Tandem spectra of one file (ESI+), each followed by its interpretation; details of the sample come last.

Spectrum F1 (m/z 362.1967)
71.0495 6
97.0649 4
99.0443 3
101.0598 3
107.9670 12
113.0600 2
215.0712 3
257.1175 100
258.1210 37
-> Likely formula C20H24O5 ([M+NH4]+, ion C20H28NO5+). Estimated probability 0.94. Retention time: 4.7 min.
Peak assignments: 257.1175 = C16H17O3+ loss of C4H11NO2; 71.0495 = C4H7O+
Candidates for C20H24O5 [M+NH4]+, with the chance of each: CC(C)=CCC(OC(=O)C(C)C)c1coc(-c2cc(O)ccc2O)c1, p=10%; other, p=90%

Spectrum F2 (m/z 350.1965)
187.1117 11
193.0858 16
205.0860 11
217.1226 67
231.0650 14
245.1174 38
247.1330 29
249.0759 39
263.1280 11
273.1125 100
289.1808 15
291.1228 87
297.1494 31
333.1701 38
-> Likely formula C19H24O5 ([M+NH4]+, ion C19H28NO5+). Estimated probability 0.99. Retention time: 4.7 min.
Peak assignments: 333.1701 = C19H25O5+ loss of NH3; 297.1494 = C19H21O3+ loss of 2 H2O + NH3; 291.1228 = C16H19O5+ loss of C3H9N; 289.1808 = C18H25O3+ loss of CH3NO2; 273.1125 = C16H17O4+ loss of C3H11NO; 263.1280 = C15H19O4+ loss of C4H9NO; 249.0759 = C13H13O5+ loss of C6H15N; 247.1330 = C15H19O3+ loss of C4H9NO2; 245.1174 = C15H17O3+ loss of C4H11NO2; 217.1226 = C14H17O2+ loss of C5H11NO3; 205.0860 = C12H13O3+ loss of C7H15NO2; 193.0858 = C11H13O3+ loss of C8H15NO2; 187.1117 = C13H15O+ loss of C6H13NO4

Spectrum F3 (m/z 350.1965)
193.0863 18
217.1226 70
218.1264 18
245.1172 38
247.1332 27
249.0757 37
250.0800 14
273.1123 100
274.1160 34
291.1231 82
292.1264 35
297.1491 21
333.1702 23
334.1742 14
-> Likely formula C19H24O5 ([M+NH4]+, ion C19H28NO5+). Estimated probability 0.99. Retention time: 4.8 min.
Peak assignments: 333.1702 = C19H25O5+ loss of NH3; 297.1491 = C19H21O3+ loss of 2 H2O + NH3; 291.1231 = C16H19O5+ loss of C3H9N; 273.1123 = C16H17O4+ loss of C3H11NO; 249.0757 = C13H13O5+ loss of C6H15N; 247.1332 = C15H19O3+ loss of C4H9NO2; 245.1172 = C15H17O3+ loss of C4H11NO2; 217.1226 = C14H17O2+ loss of C5H11NO3; 193.0863 = C11H13O3+ loss of C8H15NO2

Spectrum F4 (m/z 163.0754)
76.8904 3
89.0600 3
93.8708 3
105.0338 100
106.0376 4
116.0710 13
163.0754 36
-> Ion formula C10H11O2+; adduct and structure open. Estimated probability 1.00. Retention time: 4.8 min.
Peak assignments: 163.0754 = precursor; 105.0338 = C7H5O+ loss of C3H6O
Candidates for C10H10O2 [M+H]+, with the chance of each: Benzoylacetone, CC(=O)CC(=O)c1ccccc1, p=48%; Allyl benzoate, C=CCOC(=O)c1ccccc1, p=10%; other, p=42%

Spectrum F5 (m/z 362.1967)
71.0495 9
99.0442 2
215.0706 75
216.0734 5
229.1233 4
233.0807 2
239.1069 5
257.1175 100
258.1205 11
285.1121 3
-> Best ion formula, uncertain: C20H28NO5+. Estimated probability 0.85. Retention time: 4.8 min.
Peak assignments: 257.1175 = C16H17O3+ loss of C4H11NO2; 229.1233 = C15H17O2+ loss of C5H11NO3; 215.0706 = C13H11O3+ loss of C7H17NO2; 71.0495 = C4H7O+

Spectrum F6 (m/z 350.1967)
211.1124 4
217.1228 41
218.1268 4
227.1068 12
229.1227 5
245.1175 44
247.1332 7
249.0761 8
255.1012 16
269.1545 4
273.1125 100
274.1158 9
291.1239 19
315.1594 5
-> Ion formula C19H28NO5+; adduct and structure open. Estimated probability 0.97. Retention time: 4.8 min.
Peak assignments: 315.1594 = C19H23O4+ loss of H2O + NH3; 291.1239 = C16H19O5+ loss of C3H9N; 273.1125 = C16H17O4+ loss of C3H11NO; 269.1545 = C18H21O2+ loss of CH7NO3; 255.1012 = C16H15O3+ loss of C3H13NO2; 249.0761 = C13H13O5+ loss of C6H15N; 247.1332 = C15H19O3+ loss of C4H9NO2; 245.1175 = C15H17O3+ loss of C4H11NO2; 229.1227 = C15H17O2+ loss of C4H11NO3; 217.1228 = C14H17O2+ loss of C5H11NO3

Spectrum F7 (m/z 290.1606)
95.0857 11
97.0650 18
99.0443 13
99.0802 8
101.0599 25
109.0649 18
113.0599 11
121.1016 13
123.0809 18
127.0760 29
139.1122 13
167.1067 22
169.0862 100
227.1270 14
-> Likely formula C13H20O6 ([M+NH4]+, ion C13H24NO6+). Estimated probability 0.93. Retention time: 4.9 min.
Peak assignments: 169.0862 = C9H13O3+ loss of C4H11NO3; 167.1067 = C10H15O2+ loss of C3H9NO4; 139.1122 = C9H15O+ loss of C4H9NO5; 127.0760 = C7H11O2+ loss of C6H13NO4; 121.1016 = C9H13+ loss of C4H11NO6; 113.0599 = C6H9O2+ loss of C7H15NO4; 109.0649 = C7H9O+ loss of C6H15NO5; 101.0599 = C5H9O2+ loss of C8H15NO4; 99.0802 = C6H11O+ loss of C7H13NO5; 99.0443 = C5H7O2+ loss of C8H17NO4; 97.0650 = C6H9O+ loss of C7H15NO5; 95.0857 = C7H11+ loss of C6H13NO6

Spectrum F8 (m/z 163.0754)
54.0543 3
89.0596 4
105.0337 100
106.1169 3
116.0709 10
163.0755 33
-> Likely formula C10H10O2 ([M+H]+, ion C10H11O2+). Estimated probability 0.92. Retention time: 4.9 min.
Peak assignments: 163.0755 = precursor; 105.0337 = C7H5O+ loss of C3H6O
Candidates for C10H10O2 [M+H]+, with the chance of each: Allyl benzoate, C=CCOC(=O)c1ccccc1, p=25%; 1-hexa-1,3,5-triynoxybutan-2-ol, C#CC#CC#COCC(O)CC, p=12%; Benzoylacetone, CC(=O)CC(=O)c1ccccc1, p=6%; other, p=57%

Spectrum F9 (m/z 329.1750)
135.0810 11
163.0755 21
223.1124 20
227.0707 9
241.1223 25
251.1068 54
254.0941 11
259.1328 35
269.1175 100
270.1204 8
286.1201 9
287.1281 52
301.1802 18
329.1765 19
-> Ion formula C20H25O4+; adduct and structure open. Estimated probability 1.00. Retention time: 5.0 min.
Peak assignments: 329.1765 = precursor; 301.1802 = C19H25O3+ loss of CO; 287.1281 = C17H19O4+ loss of C3H6; 269.1175 = C17H17O3+ loss of C3H8O; 259.1328 = C16H19O3+ loss of C4H6O; 254.0941 = C16H14O3+•; 251.1068 = C17H15O2+ loss of C3H10O2; 241.1223 = C16H17O2+ loss of C4H8O2; 227.0707 = C14H11O3+ loss of C6H14O; 223.1124 = C16H15O+ loss of C4H10O3; 163.0755 = C10H11O2+ loss of C10H14O2; 135.0810 = C9H11O+ loss of C11H14O3

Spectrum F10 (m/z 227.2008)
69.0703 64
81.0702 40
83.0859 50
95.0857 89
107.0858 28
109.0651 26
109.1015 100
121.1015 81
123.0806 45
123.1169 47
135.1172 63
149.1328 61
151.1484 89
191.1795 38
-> Ion formula C14H27O2+; adduct and structure open. Estimated probability 1.00. Retention time: 5.1 min.
Peak assignments: 191.1795 = C14H23+ loss of 2 H2O; 151.1484 = C11H19+ loss of C3H8O2; 149.1328 = C11H17+ loss of C3H10O2; 123.1169 = C9H15+ loss of C5H12O2; 121.1015 = C9H13+ loss of C5H14O2; 109.1015 = C8H13+ loss of C6H14O2; 109.0651 = C7H9O+ loss of C7H18O; 107.0858 = C8H11+ loss of C6H16O2; 95.0857 = C7H11+ loss of C7H16O2; 83.0859 = C6H11+ loss of C8H16O2; 81.0702 = C6H9+ loss of C8H18O2; 69.0703 = C5H9+ loss of C9H18O2

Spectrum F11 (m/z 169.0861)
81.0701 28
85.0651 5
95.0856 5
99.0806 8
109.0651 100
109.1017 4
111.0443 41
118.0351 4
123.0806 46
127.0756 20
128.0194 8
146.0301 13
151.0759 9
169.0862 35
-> Ion formula C9H13O3+; adduct and structure open. Estimated probability 1.00. Retention time: 5.1 min.
Peak assignments: 169.0862 = precursor; 151.0759 = C9H11O2+ loss of H2O; 127.0756 = C7H11O2+ loss of C2H2O; 111.0443 = C6H7O2+ loss of C3H6O; 109.0651 = C7H9O+ loss of C2H4O2; 99.0806 = C6H11O+ loss of C3H2O2; 95.0856 = C7H11+ loss of C2H2O3; 85.0651 = C5H9O+ loss of C4H4O2; 81.0701 = C6H9+ loss of C3H4O3

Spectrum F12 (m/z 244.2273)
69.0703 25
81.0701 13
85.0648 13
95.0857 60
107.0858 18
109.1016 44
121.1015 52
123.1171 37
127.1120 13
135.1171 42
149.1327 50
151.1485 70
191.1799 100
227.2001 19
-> Ion formula C14H30NO2+; adduct and structure open. Estimated probability 1.00. Retention time: 5.1 min.
Peak assignments: 227.2001 = C14H27O2+ loss of NH3; 191.1799 = C14H23+ loss of 2 H2O + NH3; 151.1485 = C11H19+ loss of C3H11NO2; 149.1327 = C11H17+ loss of C3H13NO2; 127.1120 = C8H15O+ loss of C6H15NO; 123.1171 = C9H15+ loss of C5H15NO2; 121.1015 = C9H13+ loss of C5H17NO2; 109.1016 = C8H13+ loss of C6H17NO2; 107.0858 = C8H11+ loss of C6H19NO2; 95.0857 = C7H11+ loss of C7H19NO2; 85.0648 = C5H9O+ loss of C9H21NO; 81.0701 = C6H9+ loss of C8H21NO2; 69.0703 = C5H9+ loss of C9H21NO2

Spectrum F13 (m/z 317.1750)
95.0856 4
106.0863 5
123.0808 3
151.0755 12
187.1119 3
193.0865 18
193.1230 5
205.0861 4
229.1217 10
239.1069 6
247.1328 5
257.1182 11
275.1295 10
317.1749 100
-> Likely formula C19H24O4 ([M+H]+, ion C19H25O4+). Estimated probability 0.96. Retention time: 5.1 min.
Peak assignments: 317.1749 = precursor; 257.1182 = C16H17O3+ loss of C3H8O; 247.1328 = C15H19O3+ loss of C4H6O; 239.1069 = C16H15O2+ loss of C3H10O2; 205.0861 = C12H13O3+ loss of C7H12O; 193.1230 = C12H17O2+ loss of C7H8O2; 193.0865 = C11H13O3+ loss of C8H12O; 187.1119 = C13H15O+ loss of C6H10O3; 151.0755 = C9H11O2+ loss of C10H14O2; 95.0856 = C7H11+

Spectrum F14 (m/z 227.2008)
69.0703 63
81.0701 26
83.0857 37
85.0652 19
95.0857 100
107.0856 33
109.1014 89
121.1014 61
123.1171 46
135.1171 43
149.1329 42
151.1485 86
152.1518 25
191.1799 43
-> Likely formula C14H26O2 ([M+H]+, ion C14H27O2+). Estimated probability 0.94. Retention time: 5.1 min.
Peak assignments: 191.1799 = C14H23+ loss of 2 H2O; 151.1485 = C11H19+ loss of C3H8O2; 149.1329 = C11H17+ loss of C3H10O2; 123.1171 = C9H15+ loss of C5H12O2; 121.1014 = C9H13+ loss of C5H14O2; 109.1014 = C8H13+ loss of C6H14O2; 107.0856 = C8H11+ loss of C6H16O2; 95.0857 = C7H11+ loss of C7H16O2; 85.0652 = C5H9O+ loss of C9H18O; 83.0857 = C6H11+ loss of C8H16O2; 81.0701 = C6H9+ loss of C8H18O2; 69.0703 = C5H9+ loss of C9H18O2

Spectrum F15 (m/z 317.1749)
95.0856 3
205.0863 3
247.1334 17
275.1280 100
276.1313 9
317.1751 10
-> Best ion formula, uncertain: C19H25O4+. Estimated probability 0.80. Retention time: 5.2 min.
Peak assignments: 317.1751 = precursor; 275.1280 = C16H19O4+ loss of C3H6; 247.1334 = C15H19O3+ loss of C4H6O

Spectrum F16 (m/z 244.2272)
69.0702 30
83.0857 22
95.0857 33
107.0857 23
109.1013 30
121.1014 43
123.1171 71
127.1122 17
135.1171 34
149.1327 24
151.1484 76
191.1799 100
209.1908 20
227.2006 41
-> Ion formula C14H30NO2+; adduct and structure open. Estimated probability 1.00. Retention time: 5.2 min.
Peak assignments: 227.2006 = C14H27O2+ loss of NH3; 209.1908 = C14H25O+ loss of H2O + NH3; 191.1799 = C14H23+ loss of 2 H2O + NH3; 151.1484 = C11H19+ loss of C3H11NO2; 149.1327 = C11H17+ loss of C3H13NO2; 127.1122 = C8H15O+ loss of C6H15NO; 123.1171 = C9H15+ loss of C5H15NO2; 121.1014 = C9H13+ loss of C5H17NO2; 109.1013 = C8H13+ loss of C6H17NO2; 107.0857 = C8H11+ loss of C6H19NO2; 95.0857 = C7H11+ loss of C7H19NO2; 83.0857 = C6H11+ loss of C8H19NO2; 69.0702 = C5H9+ loss of C9H21NO2

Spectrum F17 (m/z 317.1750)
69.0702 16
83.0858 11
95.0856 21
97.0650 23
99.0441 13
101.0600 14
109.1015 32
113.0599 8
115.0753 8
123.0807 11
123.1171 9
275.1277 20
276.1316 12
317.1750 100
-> Likely formula C19H24O4 ([M+H]+, ion C19H25O4+). Estimated probability 0.94. Retention time: 5.2 min.
Peak assignments: 317.1750 = precursor; 275.1277 = C16H19O4+ loss of C3H6; 123.1171 = C9H15+ loss of C10H10O4; 115.0753 = C6H11O2+; 113.0599 = C6H9O2+; 109.1015 = C8H13+; 101.0600 = C5H9O2+; 99.0441 = C5H7O2+; 97.0650 = C6H9O+; 95.0856 = C7H11+; 83.0858 = C6H11+; 69.0702 = C5H9+

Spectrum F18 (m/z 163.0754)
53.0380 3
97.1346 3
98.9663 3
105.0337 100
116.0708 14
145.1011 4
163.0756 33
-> Ion formula C10H11O2+; adduct and structure open. Possibly formed in the source. Estimated probability 1.00. Retention time: 5.2 min.
Peak assignments: 163.0756 = precursor; 105.0337 = C7H5O+ loss of C3H6O

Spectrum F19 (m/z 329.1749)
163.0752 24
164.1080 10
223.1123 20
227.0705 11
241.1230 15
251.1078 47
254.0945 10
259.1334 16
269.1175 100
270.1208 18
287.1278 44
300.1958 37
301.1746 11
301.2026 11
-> Likely formula C20H24O4 ([M+H]+, ion C20H25O4+). Estimated probability 0.94. Retention time: 5.3 min.
Peak assignments: 287.1278 = C17H19O4+ loss of C3H6; 269.1175 = C17H17O3+ loss of C3H8O; 259.1334 = C16H19O3+ loss of C4H6O; 254.0945 = C16H14O3+•; 251.1078 = C17H15O2+ loss of C3H10O2; 241.1230 = C16H17O2+ loss of C4H8O2; 227.0705 = C14H11O3+ loss of C6H14O; 223.1123 = C16H15O+ loss of C4H10O3; 163.0752 = C10H11O2+ loss of C10H14O2

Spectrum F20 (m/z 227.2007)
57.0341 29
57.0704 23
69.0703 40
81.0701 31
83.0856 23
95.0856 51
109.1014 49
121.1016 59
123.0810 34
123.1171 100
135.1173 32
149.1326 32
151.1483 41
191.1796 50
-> Likely formula C14H26O2 ([M+H]+, ion C14H27O2+). Estimated probability 0.94. Retention time: 5.3 min.
Peak assignments: 191.1796 = C14H23+ loss of 2 H2O; 151.1483 = C11H19+ loss of C3H8O2; 149.1326 = C11H17+ loss of C3H10O2; 123.1171 = C9H15+ loss of C5H12O2; 121.1016 = C9H13+ loss of C5H14O2; 109.1014 = C8H13+ loss of C6H14O2; 95.0856 = C7H11+ loss of C7H16O2; 83.0856 = C6H11+ loss of C8H16O2; 81.0701 = C6H9+ loss of C8H18O2; 69.0703 = C5H9+ loss of C9H18O2; 57.0704 = C4H9+ loss of C10H18O2; 57.0341 = C3H5O+ loss of C11H22O

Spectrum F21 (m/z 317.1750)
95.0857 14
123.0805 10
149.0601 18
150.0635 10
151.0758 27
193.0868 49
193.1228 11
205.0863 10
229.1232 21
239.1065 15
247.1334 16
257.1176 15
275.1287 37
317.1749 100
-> Likely formula C19H24O4 ([M+H]+, ion C19H25O4+). Estimated probability 0.96. Retention time: 5.3 min.
Peak assignments: 317.1749 = precursor; 275.1287 = C16H19O4+ loss of C3H6; 257.1176 = C16H17O3+ loss of C3H8O; 247.1334 = C15H19O3+ loss of C4H6O; 239.1065 = C16H15O2+ loss of C3H10O2; 229.1232 = C15H17O2+ loss of C4H8O2; 205.0863 = C12H13O3+ loss of C7H12O; 193.1228 = C12H17O2+ loss of C7H8O2; 193.0868 = C11H13O3+ loss of C8H12O; 151.0758 = C9H11O2+ loss of C10H14O2; 149.0601 = C9H9O2+ loss of C10H16O2; 95.0857 = C7H11+

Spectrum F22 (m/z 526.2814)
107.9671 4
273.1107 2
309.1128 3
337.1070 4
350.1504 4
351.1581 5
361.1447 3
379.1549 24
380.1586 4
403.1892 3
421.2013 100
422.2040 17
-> No confident match or formula. Retention time: 5.4 min.

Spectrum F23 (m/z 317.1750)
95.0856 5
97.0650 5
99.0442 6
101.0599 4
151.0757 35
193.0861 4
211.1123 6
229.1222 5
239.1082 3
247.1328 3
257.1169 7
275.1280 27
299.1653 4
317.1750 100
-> Likely formula C19H24O4 ([M+H]+, ion C19H25O4+). Estimated probability 0.97. Retention time: 5.4 min.
Peak assignments: 317.1750 = precursor; 299.1653 = C19H23O3+ loss of H2O; 275.1280 = C16H19O4+ loss of C3H6; 257.1169 = C16H17O3+ loss of C3H8O; 247.1328 = C15H19O3+ loss of C4H6O; 229.1222 = C15H17O2+ loss of C4H8O2; 211.1123 = C15H15O+ loss of C4H10O3; 193.0861 = C11H13O3+ loss of C8H12O; 151.0757 = C9H11O2+ loss of C10H14O2; 101.0599 = C5H9O2+; 99.0442 = C5H7O2+; 97.0650 = C6H9O+; 95.0856 = C7H11+

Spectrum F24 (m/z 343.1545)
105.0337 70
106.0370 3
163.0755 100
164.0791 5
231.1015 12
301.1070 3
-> Ion formula C20H23O5+; adduct and structure open. Class: Benzene and substituted derivatives. Estimated probability 1.00. Retention time: 5.9 min.
Peak assignments: 231.1015 = C14H15O3+ loss of C6H8O2; 163.0755 = C10H11O2+ loss of C10H12O3; 105.0337 = C7H5O+

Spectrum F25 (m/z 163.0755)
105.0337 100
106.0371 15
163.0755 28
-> Ion formula C10H11O2+; adduct and structure open. Possibly formed in the source. Estimated probability 1.00. Retention time: 6.0 min.
Peak assignments: 163.0755 = precursor; 105.0337 = C7H5O+ loss of C3H6O

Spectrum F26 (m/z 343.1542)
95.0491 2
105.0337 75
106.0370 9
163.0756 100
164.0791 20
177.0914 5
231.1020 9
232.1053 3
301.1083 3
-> Ion formula C20H23O5+; adduct and structure open. Class: Benzene and substituted derivatives. Estimated probability 1.00. Retention time: 6.0 min.
Peak assignments: 231.1020 = C14H15O3+ loss of C6H8O2; 177.0914 = C11H13O2+ loss of C9H10O3; 163.0756 = C10H11O2+ loss of C10H12O3; 105.0337 = C7H5O+

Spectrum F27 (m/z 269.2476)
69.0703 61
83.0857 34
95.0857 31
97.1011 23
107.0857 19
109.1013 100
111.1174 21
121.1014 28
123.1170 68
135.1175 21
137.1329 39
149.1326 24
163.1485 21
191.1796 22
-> Likely formula C17H32O2 ([M+H]+, ion C17H33O2+). Estimated probability 0.86. Retention time: 6.0 min.
Peak assignments: 191.1796 = C14H23+ loss of C3H10O2; 137.1329 = C10H17+ loss of C7H16O2; 135.1175 = C10H15+ loss of C7H18O2; 123.1170 = C9H15+ loss of C8H18O2; 121.1014 = C9H13+ loss of C8H20O2; 111.1174 = C8H15+ loss of C9H18O2; 109.1013 = C8H13+ loss of C9H20O2; 107.0857 = C8H11+ loss of C9H22O2; 97.1011 = C7H13+ loss of C10H20O2; 95.0857 = C7H11+ loss of C10H22O2; 83.0857 = C6H11+ loss of C11H22O2; 69.0703 = C5H9+
Candidates for C17H32O2 [M+H]+, with the chance of each: CC(O)CC1C(C)(O)CCC2C(C)(C)CCCC21C, p=16%; other, p=84%

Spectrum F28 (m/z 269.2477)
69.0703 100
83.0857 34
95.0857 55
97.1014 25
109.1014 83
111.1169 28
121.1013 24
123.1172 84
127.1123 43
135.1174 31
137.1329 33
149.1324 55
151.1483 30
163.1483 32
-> Ion formula C17H33O2+; adduct and structure open. Estimated probability 1.00. Retention time: 6.1 min.
Peak assignments: 151.1483 = C11H19+ loss of C6H14O2; 137.1329 = C10H17+ loss of C7H16O2; 135.1174 = C10H15+ loss of C7H18O2; 127.1123 = C8H15O+ loss of C9H18O; 123.1172 = C9H15+ loss of C8H18O2; 121.1013 = C9H13+ loss of C8H20O2; 111.1169 = C8H15+ loss of C9H18O2; 109.1014 = C8H13+ loss of C9H20O2; 97.1014 = C7H13+ loss of C10H20O2; 95.0857 = C7H11+ loss of C10H22O2; 83.0857 = C6H11+ loss of C11H22O2; 69.0703 = C5H9+

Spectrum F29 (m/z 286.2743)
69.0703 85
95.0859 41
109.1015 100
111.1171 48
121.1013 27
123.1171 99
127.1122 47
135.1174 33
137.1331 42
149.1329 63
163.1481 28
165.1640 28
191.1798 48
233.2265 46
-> Ion formula C17H36NO2+; adduct and structure open. Estimated probability 1.00. Retention time: 6.1 min.
Peak assignments: 233.2265 = C17H29+ loss of 2 H2O + NH3; 191.1798 = C14H23+ loss of C3H13NO2; 149.1329 = C11H17+ loss of C6H19NO2; 137.1331 = C10H17+ loss of C7H19NO2; 135.1174 = C10H15+ loss of C7H21NO2; 127.1122 = C8H15O+ loss of C9H21NO; 123.1171 = C9H15+ loss of C8H21NO2; 121.1013 = C9H13+ loss of C8H23NO2; 111.1171 = C8H15+ loss of C9H21NO2; 109.1015 = C8H13+ loss of C9H23NO2; 95.0859 = C7H11+ loss of C10H25NO2; 69.0703 = C5H9+

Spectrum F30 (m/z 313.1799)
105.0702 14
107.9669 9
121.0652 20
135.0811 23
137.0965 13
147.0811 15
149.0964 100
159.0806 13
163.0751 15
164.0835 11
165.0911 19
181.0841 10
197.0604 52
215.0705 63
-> Likely formula C20H24O3 ([M+H]+, ion C20H25O3+). Estimated probability 0.93. Retention time: 6.4 min.
Peak assignments: 215.0705 = C13H11O3+ loss of C7H14; 197.0604 = C13H9O2+ loss of C7H16O; 165.0911 = C10H13O2+ loss of C10H12O; 164.0835 = C10H12O2+•; 163.0751 = C10H11O2+ loss of C10H14O; 159.0806 = C11H11O+ loss of C9H14O2; 149.0964 = C10H13O+ loss of C10H12O2; 147.0811 = C10H11O+ loss of C10H14O2; 137.0965 = C9H13O+ loss of C11H12O2; 135.0811 = C9H11O+ loss of C11H14O2; 121.0652 = C8H9O+ loss of C12H16O2; 105.0702 = C8H9+

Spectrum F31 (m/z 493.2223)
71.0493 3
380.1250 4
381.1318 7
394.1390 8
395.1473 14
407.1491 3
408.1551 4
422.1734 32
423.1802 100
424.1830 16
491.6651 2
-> No confident match or formula. Retention time: 6.5 min.

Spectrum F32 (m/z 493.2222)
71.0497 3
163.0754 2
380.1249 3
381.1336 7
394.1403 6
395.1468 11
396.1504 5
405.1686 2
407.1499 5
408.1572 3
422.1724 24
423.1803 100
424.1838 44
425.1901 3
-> Unknown. Retention time: 6.5 min.

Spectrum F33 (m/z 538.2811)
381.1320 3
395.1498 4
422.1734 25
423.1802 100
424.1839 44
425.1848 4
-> Unknown. Retention time: 6.5 min.

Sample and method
Species: Homo sapiens
Mass spectrometer: Q Exactive
Preparation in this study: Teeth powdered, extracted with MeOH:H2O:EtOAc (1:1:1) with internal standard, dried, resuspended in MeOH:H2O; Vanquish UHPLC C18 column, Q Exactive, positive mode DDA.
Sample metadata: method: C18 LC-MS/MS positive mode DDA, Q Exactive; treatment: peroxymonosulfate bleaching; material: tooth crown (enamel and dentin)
Data set: phase 3 300 human teeth samples
MassIVE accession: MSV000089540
